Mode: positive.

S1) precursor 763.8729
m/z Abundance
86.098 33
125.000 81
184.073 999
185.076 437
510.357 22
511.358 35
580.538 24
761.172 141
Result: No confident match or formula. Retention time: 7.2 min.

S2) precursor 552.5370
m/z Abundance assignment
252.269 277 C17H34N+
264.268 999 C18H34N+
270.279 79 C17H36NO+
282.279 401 C18H36NO+
504.514 150 C34H66NO+ (CH4O2 lost)
516.514 440 C35H66NO+ (2 H2O lost)
532.822 39
534.524 913 C35H68NO2+ (H2O lost)
552.534 278 C35H70NO3+ precursor
Result: ceramide; Cer 18:1;O2/17:0; C35H69NO3; [M+H]+. Double-bond positions are not determined. Retention time: 7.2 min.

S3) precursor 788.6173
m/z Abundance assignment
86.098 8
125.000 17 C2H6O4P+
184.072 198 C5H15NO4P+
184.857 12
184.961 12
185.067 10
185.168 9
504.345 8 C26H51NO6P+
506.360 5
524.371 19 C26H55NO7P+
605.547 7
786.103 54
788.614 999 C44H87NO8P+ precursor
Result: PC 36:1, C44H86NO8P, [M+H]+; phosphatidylcholine by its class-specific fragments. Only the total of carbons and double bonds is known. Retention time: 7.3 min.

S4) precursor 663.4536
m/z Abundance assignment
383.140 32 C22H24O4P+
439.204 104 C26H32O4P+
495.266 346 C30H40O4P+
551.330 410 C34H48O4P+
607.392 552 C38H56O4P+ (C4H8 lost)
661.337 13
663.453 999 C42H64O4P+ precursor
Result: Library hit: Tris(2,4-di-tert-butylphenyl)phosphate; C42H63O4P; [M+H]+; CC(C)(C)c1ccc(OP(=O)(Oc2ccc(C(C)(C)C)cc2C(C)(C)C)Oc2ccc(C(C)(C)C)cc2C(C)(C)C)c(C(C)(C)C)c1. A positional isomer or stereoisomer could give the same spectrum. (Organic acids and derivatives > Organic phosphoric acids and derivatives). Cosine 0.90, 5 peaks. Retention time: 7.6 min.

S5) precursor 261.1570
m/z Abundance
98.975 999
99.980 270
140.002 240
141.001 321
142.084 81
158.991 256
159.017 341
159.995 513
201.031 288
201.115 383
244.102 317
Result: Unassigned. Retention time: 8.0 min.

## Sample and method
Organism: Mus musculus
Strain: C57BL/6
Material: plasma
Time: 16 weeks of age
Treatment: high-fat diet
Dataset: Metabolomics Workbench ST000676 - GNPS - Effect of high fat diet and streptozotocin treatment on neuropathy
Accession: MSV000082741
